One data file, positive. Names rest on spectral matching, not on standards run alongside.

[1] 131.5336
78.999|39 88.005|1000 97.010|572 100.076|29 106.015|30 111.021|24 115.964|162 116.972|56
Not annotated. Eluted at 376 s.

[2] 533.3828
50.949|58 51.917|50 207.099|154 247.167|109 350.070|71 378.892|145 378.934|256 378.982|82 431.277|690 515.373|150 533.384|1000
Unassigned. Eluted at 385 s.

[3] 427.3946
57.071|98 [C4H9+] 69.071|91 [C5H9+] 79.055|70 [C6H7+] 81.071|732 [C6H9+] 83.086|194 [C6H11+] 93.071|201 [C7H9+] 95.086|1000 [C7H11+] 107.086|349 [C8H11+] 109.102|555 [C8H13+] 111.118|68 [C8H15+] 119.086|71 [C9H11+] 121.102|365 [C9H13+] 123.117|321 [C9H15+] 133.102|88 [C10H13+] 135.117|272 [C10H15+] 137.133|737 [C10H17+] 147.117|196 [C11H15+] 149.133|240 [C11H17+] 161.133|95 [C12H17+] 163.148|94 [C12H19+] 177.164|79 [C13H21+] 189.163|70 191.180|179 [C14H23+] 203.180|69 [C15H23+] 217.195|68 [C16H25+] 378.873|176 378.915|143 427.395|384 [C30H51O+ precursor]
Ion C30H51O+, likely [M+H]+ of C30H50O; structure open. Eluted at 393 s.
Structure candidates for C30H50O [M+H]+, most likely first: Friedelin, CC1C(=O)CCC2C1(C)CCC1C2(C)CCC2(C)C3CC(C)(C)CCC3(C)CCC12C, p=0.29; Germanicol, CC1(C)C=C2C3CCC4C5(C)CCC(O)C(C)(C)C5CCC4(C)C3(C)CCC2(C)CC1, p=0.08; CC1C(=O)CCC2C1(C)CCC1(C)C3(C)CCC4(C)CCC(C)(C)CC4C3CCC21C, p=0.05; CC1CC(C)(C)CC2C1CCC1(C)C3CCC4(C)C(C)C(=O)CCC4C3(C)CCC21C, p=0.03; something else, p=0.55

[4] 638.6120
57.071|105 69.071|53 [C5H9+] 71.087|85 [C5H11+] 81.071|21 83.087|45 [C6H11+] 85.102|49 [C6H13+] 95.086|67 [C7H11+] 283.265|1000 [C18H35O2+] 311.296|907 [C20H39O2+] 378.904|29 638.612|755 [C40H80NO4+ precursor]
Ion formula C40H80NO4+; adduct and structure open. Eluted at 412 s.

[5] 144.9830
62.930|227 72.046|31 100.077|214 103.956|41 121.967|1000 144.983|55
Not annotated. Eluted at 414 s.

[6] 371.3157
55.055|86 [C4H7+] 57.071|195 [C4H9+] 71.086|286 [C5H11+] 83.050|141 [C5H7O+] 101.060|644 [C5H9O2+] 111.045|586 [C6H7O2+] 129.055|1000 [C6H9O3+] 147.065|588 [C6H11O4+] 241.180|43 [C14H25O3+] 259.192|32 [C14H27O4+]
[M+H]+ of Di(2-ethylhexyl) adipate (C22H42O4); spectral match. C(CCCC(=O)OCC(CC)CCCC)C(=O)OCC(CC)CCCC Stereochemistry is not determined. Eluted at 415 s.

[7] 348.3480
55.055|69 [C4H7+] 57.071|719 [C4H9+] 71.087|469 [C5H11+] 73.066|37 83.086|54 [C6H11+] 85.102|269 [C6H13+] 89.061|1000 96.895|34 101.097|233 [C6H13O+] 107.071|438 [C4H11O3+] 131.927|38 145.123|68 [C8H17O2+] 151.900|36 163.133|358 [C8H19O3+] 183.889|41 220.174|38 257.249|47 275.258|41 [C16H35O3+ (loss of C4H11N)] 331.322|931 [C20H43O3+ (loss of NH3)]
Ion C20H46NO3+, likely [M+NH4]+ of C20H42O3; structure open. Class: Organooxygen compounds. Eluted at 418 s.
Structure candidates for C20H42O3 [M+NH4]+, most likely first: 1-[2-(2-butoxyethoxy)ethoxy]dodecane, CCCCCCCCCCCCOCCOCCOCCCC, p=0.44; something else, p=0.56

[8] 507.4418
55.055|216 [C4H7+] 57.071|113 [C4H9+] 67.055|372 [C5H7+] 69.071|278 [C5H9+] 71.087|92 [C5H11+] 79.055|200 [C6H7+] 81.071|779 [C6H9+] 83.086|194 [C6H11+] 91.055|77 [C7H7+] 93.071|383 [C7H9+] 95.086|570 [C7H11+] 97.066|96 [C6H9O+] 97.102|78 [C7H13+] 105.071|62 [C8H9+] 107.086|238 [C8H11+] 109.102|336 [C8H13+] 119.086|198 [C9H11+] 121.101|353 [C9H13+] 123.117|93 [C9H15+] 133.101|85 [C10H13+] 135.117|178 [C10H15+] 137.133|69 [C10H17+] 147.118|90 [C11H15+] 217.196|261 [C16H25+] 235.207|511 [C16H27O+] 237.222|71 [C16H29O+] 471.420|547 [C32H55O2+ (loss of 2 H2O)] 489.432|1000 [C32H57O3+ (loss of H2O)]
Ion formula C32H59O4+; adduct and structure open. Eluted at 421 s.

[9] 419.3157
57.071|236 [C4H9+] 71.087|540 [C5H11+] 85.102|362 [C6H13+] 127.149|76 [C9H19+] 149.024|1000 [C8H5O3+] 167.034|36
Formula only (level 4): C26H42O4, [M+H]+. Eluted at 436 s.

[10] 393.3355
55.019|35 57.034|23 57.071|156 [C4H9+] 69.071|23 71.086|178 [C5H11+] 81.034|43 [C5H5O+] 83.086|66 [C6H11+] 85.102|137 [C6H13+] 109.029|290 [C6H5O2+] 115.039|77 [C5H7O3+] 127.039|1000 [C6H7O3+] 141.055|45 [C7H9O3+] 169.086|66 [C9H13O3+] 183.101|77 197.118|61 [C11H17O3+] 211.133|62 [C12H19O3+] 225.148|41 [C13H21O3+] 239.164|49 [C14H23O3+] 253.180|48 [C15H25O3+] 267.196|65 [C16H27O3+] 281.211|55 [C17H29O3+] 323.258|38 378.892|41 393.337|480 [C25H45O3+ precursor]
Ion formula C25H45O3+; adduct and structure open. Eluted at 437 s.

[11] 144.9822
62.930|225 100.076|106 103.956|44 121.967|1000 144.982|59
Unknown. Eluted at 445 s.

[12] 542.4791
57.071|55 [C4H9+] 67.055|193 [C5H7+] 69.071|173 [C5H9+] 71.086|80 [C5H11+] 79.055|66 [C6H7+] 81.071|360 [C6H9+] 83.086|151 [C6H11+] 93.071|71 [C7H9+] 95.086|367 [C7H11+] 97.102|87 [C7H13+] 107.086|63 [C8H11+] 109.102|156 [C8H13+] 121.102|235 [C9H13+] 123.117|90 [C9H15+] 135.117|225 [C10H15+] 170.037|48 233.191|46 [C16H25O+] 235.207|178 [C16H27O+] 237.222|49 [C16H29O+] 253.217|55 [C16H29O2+] 255.232|57 [C16H31O2+] 269.212|246 [C16H29O3+] 378.831|56 378.875|172 378.918|69 489.429|198 [C32H57O3+ (loss of 2 H2O + NH3)] 507.441|1000 [C32H59O4+ (loss of H2O + NH3)] 525.453|100 [C32H61O5+ (loss of NH3)]
Tentative composition C32H64NO5+. Eluted at 445 s.

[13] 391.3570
57.071|113 [C4H9+] 69.071|23 [C5H9+] 71.086|104 [C5H11+] 79.055|97 [C6H7+] 81.071|71 [C6H9+] 85.102|40 [C6H13+] 89.060|20 97.065|68 [C6H9O+] 113.060|30 [C6H9O2+] 121.101|12 125.060|507 [C7H9O2+] 139.075|221 [C8H11O2+] 143.070|86 149.023|96 153.091|132 [C9H13O2+] 167.107|106 [C10H15O2+] 181.122|86 [C11H17O2+] 195.138|38 [C12H19O2+] 209.153|37 [C13H21O2+] 223.169|26 [C14H23O2+] 237.184|12 251.201|29 [C16H27O2+] 265.216|21 [C17H29O2+] 378.857|11 378.898|19 391.357|1000 [C26H47O2+ precursor]
Tentative composition C26H47O2+. Eluted at 447 s.

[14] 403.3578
57.071|95 [C4H9+] 69.071|24 71.086|77 [C5H11+] 81.070|23 83.050|26 85.102|47 [C6H13+] 91.054|27 109.065|96 [C7H9O+] 125.060|49 [C7H9O2+] 137.059|911 [C8H9O2+] 151.075|165 [C9H11O2+] 155.070|36 165.091|114 [C10H13O2+] 179.106|89 [C11H15O2+] 193.122|69 [C12H17O2+] 207.137|54 [C13H19O2+] 221.153|34 235.170|23 263.200|27 277.216|32 284.265|39 319.263|21 403.356|1000 [C27H47O2+ precursor]
Ion formula C27H47O2+; adduct and structure open. Eluted at 457 s.
Structure candidates for C27H46O2 [M+H]+, most likely first: delta-Tocopherol, Cc1cc(O)cc2c1OC(C)(CCCC(C)CCCC(C)CCCC(C)C)CC2, p=0.36; Cc1cc(O)cc2c1OC(C)C(CCCC(C)CCCC(C)CCCC(C)C)C2, p=0.05; 2-methyl-6-phytylhydroquinone, CC(=CCc1cc(O)cc(C)c1O)CCCC(C)CCCC(C)CCCC(C)C, p=0.03; CC(=CCc1cc(O)c(C)cc1O)CCCC(C)CCCC(C)CCCC(C)C, p=0.03; something else, p=0.53

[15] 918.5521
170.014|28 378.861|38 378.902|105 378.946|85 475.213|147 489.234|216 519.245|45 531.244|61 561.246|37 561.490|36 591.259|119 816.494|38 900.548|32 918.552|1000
Unassigned. Eluted at 465 s.

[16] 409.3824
55.055|79 [C4H7+] 57.071|155 [C4H9+] 67.055|71 [C5H7+] 69.071|177 [C5H9+] 81.070|712 [C6H9+] 83.086|341 [C6H11+] 89.060|62 93.070|137 [C7H9+] 95.086|1000 [C7H11+] 97.102|77 [C7H13+] 105.070|84 [C8H9+] 107.086|273 [C8H11+] 109.101|394 [C8H13+] 119.086|147 [C9H11+] 121.101|234 [C9H13+] 123.117|282 [C9H15+] 133.101|72 [C10H13+] 135.117|190 [C10H15+] 137.132|650 [C10H17+] 147.117|78 [C11H15+] 149.133|184 [C11H17+] 195.122|62 203.180|81 [C15H23+] 215.179|65 [C16H23+] 259.242|133 [C19H31+] 378.887|128 378.928|64 409.388|331 [C30H49+ precursor]
Ion formula C30H49+; adduct and structure open. Eluted at 468 s.

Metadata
Source: Garcinia hanburyi
Mass spectrometer: Q Exactive
This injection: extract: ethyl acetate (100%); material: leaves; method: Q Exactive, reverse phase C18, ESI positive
Study: sdiv ecometabolomics toydataset
Tags: ecometabolomics
Accession: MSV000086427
